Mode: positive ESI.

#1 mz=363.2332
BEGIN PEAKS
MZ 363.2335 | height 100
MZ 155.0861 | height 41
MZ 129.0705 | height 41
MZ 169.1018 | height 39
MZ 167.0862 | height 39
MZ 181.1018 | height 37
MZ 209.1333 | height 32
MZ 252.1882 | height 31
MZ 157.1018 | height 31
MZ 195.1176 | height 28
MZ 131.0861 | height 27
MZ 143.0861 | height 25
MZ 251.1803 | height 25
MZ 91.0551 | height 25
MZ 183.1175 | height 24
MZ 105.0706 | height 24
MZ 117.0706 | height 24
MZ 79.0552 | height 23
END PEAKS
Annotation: Composition C25H31O2+; not identified further. Confidence 0.98. Elutes at 403 s.

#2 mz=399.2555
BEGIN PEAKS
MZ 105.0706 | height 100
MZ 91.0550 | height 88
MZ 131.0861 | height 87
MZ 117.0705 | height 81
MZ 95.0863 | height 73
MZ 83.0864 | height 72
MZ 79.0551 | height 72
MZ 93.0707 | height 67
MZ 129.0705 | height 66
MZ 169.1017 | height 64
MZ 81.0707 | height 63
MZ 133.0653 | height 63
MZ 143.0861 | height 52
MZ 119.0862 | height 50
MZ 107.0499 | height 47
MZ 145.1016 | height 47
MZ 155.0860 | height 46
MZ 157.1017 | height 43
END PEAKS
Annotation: Composition C25H35O4+; not identified further. Confidence 0.96. Elutes at 403 s.

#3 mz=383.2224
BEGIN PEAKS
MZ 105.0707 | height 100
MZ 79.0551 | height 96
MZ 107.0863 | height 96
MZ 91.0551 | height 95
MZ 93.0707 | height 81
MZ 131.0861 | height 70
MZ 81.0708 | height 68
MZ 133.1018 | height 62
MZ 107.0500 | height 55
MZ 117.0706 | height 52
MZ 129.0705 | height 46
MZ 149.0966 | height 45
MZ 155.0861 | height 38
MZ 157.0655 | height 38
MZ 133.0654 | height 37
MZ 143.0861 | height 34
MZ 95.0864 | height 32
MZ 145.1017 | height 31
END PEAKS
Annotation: Fragments: 107.0863 C8H11+, 105.0707 C8H9+, 79.0551 C6H7+. Level 3: related to the [M+H]+ ion of Bufarenogin, CC12CCC(O)CC1CCC1C2C(=O)C(O)C2(C)C(c3ccc(=O)oc3)CCC12O, with -H2O2 (-34.0055 Da). Ion C24H31O4+, neutral C24H30O4. Suggests H2O2 fewer. Treat the relationship as a lead only. Elutes at 403 s.

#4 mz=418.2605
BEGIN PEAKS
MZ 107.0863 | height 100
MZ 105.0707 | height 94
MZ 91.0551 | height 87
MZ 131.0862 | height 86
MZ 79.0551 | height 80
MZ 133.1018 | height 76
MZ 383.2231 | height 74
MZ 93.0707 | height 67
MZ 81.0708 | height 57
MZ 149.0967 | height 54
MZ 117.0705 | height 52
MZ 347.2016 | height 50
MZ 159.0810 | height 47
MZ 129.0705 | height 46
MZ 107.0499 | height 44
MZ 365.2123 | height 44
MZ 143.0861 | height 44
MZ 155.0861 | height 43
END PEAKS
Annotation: Peaks explained: 131.0862 C10H11+, 107.0863 C8H11+, 105.0707 C8H9+, 91.0551 C7H7+. Composition C24H36NO5+; not identified further. Confidence 0.99. Elutes at 403 s.

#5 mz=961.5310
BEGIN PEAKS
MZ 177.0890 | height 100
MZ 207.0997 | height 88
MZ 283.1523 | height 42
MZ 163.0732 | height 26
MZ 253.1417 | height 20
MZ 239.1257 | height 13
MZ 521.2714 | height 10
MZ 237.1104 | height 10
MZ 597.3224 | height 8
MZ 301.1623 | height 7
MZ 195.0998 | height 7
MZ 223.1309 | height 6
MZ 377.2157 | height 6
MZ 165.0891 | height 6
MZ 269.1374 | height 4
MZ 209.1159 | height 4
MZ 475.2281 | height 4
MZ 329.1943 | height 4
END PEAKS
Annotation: No annotation. Elutes at 404 s.

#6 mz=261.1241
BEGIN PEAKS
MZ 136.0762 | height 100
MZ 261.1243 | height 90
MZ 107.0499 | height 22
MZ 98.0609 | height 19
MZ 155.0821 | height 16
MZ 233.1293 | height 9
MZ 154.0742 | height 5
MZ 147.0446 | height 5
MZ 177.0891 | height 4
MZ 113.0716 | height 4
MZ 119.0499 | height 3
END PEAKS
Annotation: Fragments: 155.0821 C7H11N2O2+, 136.0762 C8H10NO+, 107.0499 C7H7O+, 98.0609 C5H8NO+. Formula C14H16N2O3, ion [M+H]+. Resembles cyclo(tyrosyl-prolyl) (O=C1C(Cc2ccc(O)cc2)N=C(O)C2CCCN12) but not peak for peak; possibly an isomer. Compound class: Carboxylic acids and derivatives. Elutes at 405 s.

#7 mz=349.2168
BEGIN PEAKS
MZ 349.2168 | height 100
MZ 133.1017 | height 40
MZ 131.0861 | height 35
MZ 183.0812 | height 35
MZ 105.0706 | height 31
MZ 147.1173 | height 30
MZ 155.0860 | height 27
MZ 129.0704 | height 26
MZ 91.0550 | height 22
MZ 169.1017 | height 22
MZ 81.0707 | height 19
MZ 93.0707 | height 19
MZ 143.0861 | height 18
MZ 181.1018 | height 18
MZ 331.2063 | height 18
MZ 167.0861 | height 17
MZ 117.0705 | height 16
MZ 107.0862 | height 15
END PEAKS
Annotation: Fragment formulas: 183.0812 C13H11O+, 155.0860 C12H11+, 147.1173 C11H15+, 133.1017 C10H13+, 131.0861 C10H11+, 105.0706 C8H9+. Composition C24H29O2+; not identified further. Confidence 0.99. Elutes at 405 s.

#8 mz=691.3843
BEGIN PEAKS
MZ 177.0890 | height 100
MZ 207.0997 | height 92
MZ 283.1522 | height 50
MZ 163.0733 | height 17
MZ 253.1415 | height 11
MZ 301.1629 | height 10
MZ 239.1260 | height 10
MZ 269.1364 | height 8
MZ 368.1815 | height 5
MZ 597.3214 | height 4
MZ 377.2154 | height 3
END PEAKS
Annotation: Unassigned. Elutes at 406 s.

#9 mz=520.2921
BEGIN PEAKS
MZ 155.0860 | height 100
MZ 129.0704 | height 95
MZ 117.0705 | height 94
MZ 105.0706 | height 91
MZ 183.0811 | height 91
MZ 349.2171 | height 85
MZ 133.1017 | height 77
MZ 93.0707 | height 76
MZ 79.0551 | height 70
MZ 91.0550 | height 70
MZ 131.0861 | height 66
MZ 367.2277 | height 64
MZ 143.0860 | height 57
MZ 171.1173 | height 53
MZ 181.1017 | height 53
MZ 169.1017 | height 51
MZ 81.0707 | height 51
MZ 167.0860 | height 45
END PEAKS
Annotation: Ion C28H42NO8+, likely [M+NH4]+ of C28H38O8; structure open. Confidence 0.97. Elutes at 407 s.
Chance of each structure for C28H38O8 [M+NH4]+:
- 7-O-succinyl macrolactin A, CC1CCCC=CC=CC(O)CC(O)CC=CC=CC(OC(=O)CCC(=O)O)CC=CC=CC(=O)O1 (0.41)
- something else (0.59)

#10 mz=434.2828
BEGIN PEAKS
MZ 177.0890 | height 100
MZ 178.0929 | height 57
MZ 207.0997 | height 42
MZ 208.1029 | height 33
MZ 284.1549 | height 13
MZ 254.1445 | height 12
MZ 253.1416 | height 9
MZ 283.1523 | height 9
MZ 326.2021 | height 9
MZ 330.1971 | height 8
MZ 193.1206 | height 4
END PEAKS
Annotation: Unknown. Elutes at 407 s.

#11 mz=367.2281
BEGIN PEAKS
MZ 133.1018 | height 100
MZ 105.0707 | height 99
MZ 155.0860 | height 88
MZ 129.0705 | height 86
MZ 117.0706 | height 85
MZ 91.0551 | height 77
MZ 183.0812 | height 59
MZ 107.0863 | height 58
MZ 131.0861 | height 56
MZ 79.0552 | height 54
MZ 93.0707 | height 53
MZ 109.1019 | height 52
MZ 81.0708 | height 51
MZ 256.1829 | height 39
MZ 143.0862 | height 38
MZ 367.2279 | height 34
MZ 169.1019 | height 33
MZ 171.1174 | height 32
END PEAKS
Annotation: Composition C24H31O3+; not identified further. Confidence 1.00. Elutes at 410 s.

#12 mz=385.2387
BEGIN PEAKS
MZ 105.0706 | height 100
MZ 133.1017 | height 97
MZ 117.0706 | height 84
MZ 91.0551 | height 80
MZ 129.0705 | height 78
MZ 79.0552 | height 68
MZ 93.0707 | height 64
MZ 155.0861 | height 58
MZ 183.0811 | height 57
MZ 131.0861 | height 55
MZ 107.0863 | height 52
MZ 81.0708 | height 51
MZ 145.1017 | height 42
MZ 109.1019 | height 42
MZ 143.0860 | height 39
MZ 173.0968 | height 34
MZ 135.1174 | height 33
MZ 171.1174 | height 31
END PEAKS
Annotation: Composition C24H33O4+; not identified further. Confidence 1.00. Elutes at 411 s.
Chance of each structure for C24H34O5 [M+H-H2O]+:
- macrolactin F, CC1CCCC=CCCC(=O)CC(O)CC=CC=CC(O)CC=CC=CC(=O)O1 (0.18)
- CCC1CCCC(O)C(C)C(=O)C=CC=CCC(O)CC=CC=CC=CC(=O)O1 (0.05)
- something else (0.77)

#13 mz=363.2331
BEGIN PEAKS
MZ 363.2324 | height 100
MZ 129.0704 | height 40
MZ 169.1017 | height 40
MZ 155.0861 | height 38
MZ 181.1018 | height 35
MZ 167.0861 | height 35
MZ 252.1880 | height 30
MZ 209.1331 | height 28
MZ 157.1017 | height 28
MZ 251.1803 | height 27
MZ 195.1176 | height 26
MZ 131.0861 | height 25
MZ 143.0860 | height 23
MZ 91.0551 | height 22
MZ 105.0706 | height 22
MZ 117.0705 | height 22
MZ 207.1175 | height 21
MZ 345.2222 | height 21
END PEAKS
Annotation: Main product ions: 169.1017 C13H13+, 155.0861 C12H11+, 129.0704 C10H9+. Composition C25H31O2+; not identified further. Confidence 0.98. Elutes at 411 s.

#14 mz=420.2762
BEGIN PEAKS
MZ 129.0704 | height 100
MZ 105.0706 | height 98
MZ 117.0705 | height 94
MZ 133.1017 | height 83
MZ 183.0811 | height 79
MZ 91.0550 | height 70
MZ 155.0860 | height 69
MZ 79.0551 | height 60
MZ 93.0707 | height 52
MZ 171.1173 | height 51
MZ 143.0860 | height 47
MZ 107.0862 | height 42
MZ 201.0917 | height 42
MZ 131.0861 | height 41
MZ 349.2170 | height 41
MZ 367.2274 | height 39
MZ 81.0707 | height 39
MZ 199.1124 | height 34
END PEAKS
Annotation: Composition C24H38NO5+; not identified further. Confidence 1.00. Elutes at 411 s.

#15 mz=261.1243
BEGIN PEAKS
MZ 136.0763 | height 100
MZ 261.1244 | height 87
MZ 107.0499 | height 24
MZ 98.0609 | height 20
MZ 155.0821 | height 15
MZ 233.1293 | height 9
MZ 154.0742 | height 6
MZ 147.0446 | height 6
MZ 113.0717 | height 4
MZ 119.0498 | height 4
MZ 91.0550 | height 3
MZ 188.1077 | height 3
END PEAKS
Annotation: Peaks explained: 136.0763 C8H10NO+, 107.0499 C7H7O+. C14H16N2O3, seen as [M+H]+. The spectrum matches cyclo(tyrosyl-prolyl), O=C1C(Cc2ccc(O)cc2)N=C(O)C2CCCN12 (MSI level 2). Belongs to Carboxylic acids and derivatives. Elutes at 413 s.

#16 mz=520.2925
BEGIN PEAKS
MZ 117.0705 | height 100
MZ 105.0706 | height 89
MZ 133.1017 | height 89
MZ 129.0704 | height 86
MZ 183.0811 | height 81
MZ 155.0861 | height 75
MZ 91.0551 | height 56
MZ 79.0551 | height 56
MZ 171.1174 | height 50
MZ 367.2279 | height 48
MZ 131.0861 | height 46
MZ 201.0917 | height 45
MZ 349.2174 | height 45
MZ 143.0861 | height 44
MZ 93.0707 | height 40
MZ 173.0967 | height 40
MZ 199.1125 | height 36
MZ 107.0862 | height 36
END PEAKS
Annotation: Ion C28H42NO8+, likely [M+NH4]+ of C28H38O8; structure open. Confidence 0.99. Elutes at 414 s.
Chance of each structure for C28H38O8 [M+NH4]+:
- 7-O-succinyl macrolactin A, CC1CCCC=CC=CC(O)CC(O)CC=CC=CC(OC(=O)CCC(=O)O)CC=CC=CC(=O)O1 (0.41)
- something else (0.59)

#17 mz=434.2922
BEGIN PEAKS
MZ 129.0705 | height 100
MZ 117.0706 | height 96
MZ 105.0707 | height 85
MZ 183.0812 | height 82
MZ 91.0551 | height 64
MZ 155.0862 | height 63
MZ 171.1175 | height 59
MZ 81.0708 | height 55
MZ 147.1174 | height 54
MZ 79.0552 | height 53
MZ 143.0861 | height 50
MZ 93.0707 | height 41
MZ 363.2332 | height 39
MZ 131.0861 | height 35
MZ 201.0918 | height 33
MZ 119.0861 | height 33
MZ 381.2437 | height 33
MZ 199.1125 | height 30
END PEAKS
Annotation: Fragments: 129.0705 C10H9+, 117.0706 C9H9+. Composition C25H40NO5+; not identified further. Confidence 1.00. Elutes at 414 s.

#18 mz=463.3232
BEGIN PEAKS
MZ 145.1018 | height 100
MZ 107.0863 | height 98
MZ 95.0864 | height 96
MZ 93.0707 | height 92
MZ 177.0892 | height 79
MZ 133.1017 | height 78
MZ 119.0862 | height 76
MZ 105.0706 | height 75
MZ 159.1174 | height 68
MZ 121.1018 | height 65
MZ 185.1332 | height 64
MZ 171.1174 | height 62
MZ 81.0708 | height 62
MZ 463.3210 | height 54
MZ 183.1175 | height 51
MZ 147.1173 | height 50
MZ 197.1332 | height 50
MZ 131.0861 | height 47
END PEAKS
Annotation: Assigned ions: 145.1018 C11H13+, 107.0863 C8H11+, 95.0864 C7H11+. Tentative composition C31H43O3+. Confidence 0.81. Elutes at 414 s.

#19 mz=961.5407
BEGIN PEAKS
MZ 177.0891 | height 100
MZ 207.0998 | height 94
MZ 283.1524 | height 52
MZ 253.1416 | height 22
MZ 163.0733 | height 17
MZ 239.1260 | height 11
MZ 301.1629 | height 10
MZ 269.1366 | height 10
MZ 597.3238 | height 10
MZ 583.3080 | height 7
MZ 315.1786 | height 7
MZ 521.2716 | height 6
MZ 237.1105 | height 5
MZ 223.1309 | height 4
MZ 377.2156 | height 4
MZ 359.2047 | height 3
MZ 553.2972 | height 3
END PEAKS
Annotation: No confident match or formula. Elutes at 416 s.

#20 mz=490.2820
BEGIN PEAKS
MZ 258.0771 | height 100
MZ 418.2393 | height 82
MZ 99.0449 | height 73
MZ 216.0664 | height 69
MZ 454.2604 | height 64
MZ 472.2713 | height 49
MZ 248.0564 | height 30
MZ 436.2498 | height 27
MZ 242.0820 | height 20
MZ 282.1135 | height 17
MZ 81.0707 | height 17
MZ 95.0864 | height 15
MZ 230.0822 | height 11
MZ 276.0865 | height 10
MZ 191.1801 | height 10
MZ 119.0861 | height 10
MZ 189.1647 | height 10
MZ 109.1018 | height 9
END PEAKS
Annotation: Composition C27H40NO7+; not identified further. Confidence 0.99. Elutes at 417 s.

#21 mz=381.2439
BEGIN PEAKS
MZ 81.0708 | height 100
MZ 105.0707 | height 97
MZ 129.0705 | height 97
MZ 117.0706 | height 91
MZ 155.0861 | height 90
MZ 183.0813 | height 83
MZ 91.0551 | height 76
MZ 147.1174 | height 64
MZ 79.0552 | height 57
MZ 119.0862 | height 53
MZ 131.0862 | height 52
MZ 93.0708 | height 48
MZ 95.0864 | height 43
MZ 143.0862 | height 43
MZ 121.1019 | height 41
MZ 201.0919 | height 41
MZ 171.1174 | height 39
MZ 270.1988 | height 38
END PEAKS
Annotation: Fragments: 183.0813 C13H11O+, 155.0861 C12H11+, 129.0705 C10H9+, 117.0706 C9H9+, 105.0707 C8H9+, 81.0708 C6H9+. Composition C25H33O3+; not identified further. Confidence 1.00. May be an in-source fragment of scan 17. Elutes at 417 s.

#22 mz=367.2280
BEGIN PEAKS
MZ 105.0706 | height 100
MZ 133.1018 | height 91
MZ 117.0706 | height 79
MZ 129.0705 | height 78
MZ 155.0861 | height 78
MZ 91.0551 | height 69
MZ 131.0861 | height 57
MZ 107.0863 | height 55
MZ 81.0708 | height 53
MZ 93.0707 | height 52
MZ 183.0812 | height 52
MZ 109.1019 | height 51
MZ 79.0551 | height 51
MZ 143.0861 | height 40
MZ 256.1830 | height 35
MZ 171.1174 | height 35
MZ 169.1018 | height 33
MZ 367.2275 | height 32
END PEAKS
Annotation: Composition C24H31O3+; not identified further. Confidence 1.00. Co-elutes with scan 16, which gives this ion as a fragment: possibly formed in the source. Elutes at 418 s.

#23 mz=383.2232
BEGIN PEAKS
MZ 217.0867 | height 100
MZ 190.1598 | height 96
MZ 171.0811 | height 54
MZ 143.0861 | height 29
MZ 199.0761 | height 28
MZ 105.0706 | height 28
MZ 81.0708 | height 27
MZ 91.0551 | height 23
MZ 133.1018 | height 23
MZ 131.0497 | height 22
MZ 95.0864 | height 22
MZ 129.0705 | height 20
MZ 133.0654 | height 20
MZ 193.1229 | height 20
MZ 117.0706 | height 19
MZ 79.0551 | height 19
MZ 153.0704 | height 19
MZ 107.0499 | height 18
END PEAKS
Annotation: Composition C24H31O4+; not identified further. Confidence 1.00. Elutes at 419 s.

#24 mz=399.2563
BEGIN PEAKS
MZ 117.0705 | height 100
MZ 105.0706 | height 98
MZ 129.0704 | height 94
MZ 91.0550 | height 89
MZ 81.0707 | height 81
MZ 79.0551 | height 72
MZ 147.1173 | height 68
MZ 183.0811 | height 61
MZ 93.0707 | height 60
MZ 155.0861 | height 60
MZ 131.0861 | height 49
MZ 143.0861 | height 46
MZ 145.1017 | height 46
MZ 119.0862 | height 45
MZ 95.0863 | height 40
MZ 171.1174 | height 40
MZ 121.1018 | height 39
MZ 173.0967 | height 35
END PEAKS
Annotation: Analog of Bufalin (CC12CCC(O)CC1CCC1C2CCC2(C)C(c3ccc(=O)oc3)CCC12O); mass difference +12.0000, +C. So [M+H]+ of C25H34O4. Treat the relationship as a lead only. Elutes at 419 s.

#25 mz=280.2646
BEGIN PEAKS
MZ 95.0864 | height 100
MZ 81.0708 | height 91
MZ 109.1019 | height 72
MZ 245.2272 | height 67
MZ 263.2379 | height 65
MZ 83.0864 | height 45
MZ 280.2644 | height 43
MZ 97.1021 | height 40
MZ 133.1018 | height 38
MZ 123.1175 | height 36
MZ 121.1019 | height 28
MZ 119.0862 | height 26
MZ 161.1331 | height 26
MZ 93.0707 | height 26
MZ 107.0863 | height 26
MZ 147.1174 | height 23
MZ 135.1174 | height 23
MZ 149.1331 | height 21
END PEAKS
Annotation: Composition C18H34NO+; not identified further. Likely class: Fatty Acyls. Confidence 0.99. Elutes at 421 s.

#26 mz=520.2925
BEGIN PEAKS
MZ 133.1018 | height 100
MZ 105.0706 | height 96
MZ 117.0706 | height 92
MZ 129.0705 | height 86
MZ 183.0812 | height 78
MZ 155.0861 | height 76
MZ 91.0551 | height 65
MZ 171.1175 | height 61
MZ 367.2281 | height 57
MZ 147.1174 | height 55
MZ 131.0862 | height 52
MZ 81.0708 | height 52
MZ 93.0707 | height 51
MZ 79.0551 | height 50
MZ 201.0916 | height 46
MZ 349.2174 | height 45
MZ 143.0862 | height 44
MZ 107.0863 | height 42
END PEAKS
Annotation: Main product ions: 133.1018 C10H13+, 129.0705 C10H9+, 117.0706 C9H9+, 105.0706 C8H9+. Ion C28H42NO8+, likely [M+NH4]+ of C28H38O8; structure open. Confidence 0.99. Elutes at 421 s.
Chance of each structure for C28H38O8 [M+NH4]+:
- 7-O-succinyl macrolactin A, CC1CCCC=CC=CC(O)CC(O)CC=CC=CC(OC(=O)CCC(=O)O)CC=CC=CC(=O)O1 (0.41)
- something else (0.59)

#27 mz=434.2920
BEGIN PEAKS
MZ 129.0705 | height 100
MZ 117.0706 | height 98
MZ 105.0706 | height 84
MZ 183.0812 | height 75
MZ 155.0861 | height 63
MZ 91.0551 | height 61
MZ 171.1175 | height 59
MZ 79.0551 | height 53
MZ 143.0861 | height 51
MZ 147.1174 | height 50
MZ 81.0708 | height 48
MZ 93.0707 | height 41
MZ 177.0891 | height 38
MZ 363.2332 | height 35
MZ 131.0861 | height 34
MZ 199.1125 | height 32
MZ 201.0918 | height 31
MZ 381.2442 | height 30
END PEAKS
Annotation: Composition C25H40NO5+; not identified further. Confidence 1.00. Elutes at 422 s.

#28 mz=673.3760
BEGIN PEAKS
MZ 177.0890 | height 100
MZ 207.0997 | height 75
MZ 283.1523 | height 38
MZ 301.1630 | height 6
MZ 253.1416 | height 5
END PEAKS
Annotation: Unassigned. Elutes at 422 s.

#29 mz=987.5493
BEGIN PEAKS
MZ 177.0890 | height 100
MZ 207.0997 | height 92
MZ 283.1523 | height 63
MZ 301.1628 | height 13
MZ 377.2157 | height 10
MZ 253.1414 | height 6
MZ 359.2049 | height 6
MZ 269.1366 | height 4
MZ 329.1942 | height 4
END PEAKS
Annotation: No confident match or formula. Elutes at 423 s.

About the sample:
The study covers: Epicoccum, Bacillus
Mass spectrometer: Q Exactive
Preparation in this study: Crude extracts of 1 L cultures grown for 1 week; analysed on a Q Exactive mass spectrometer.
Time: 1 week
Material: crude extract of culture
Study: Florida Citrus Strains crude extracts - 02212020
Tags: citrus
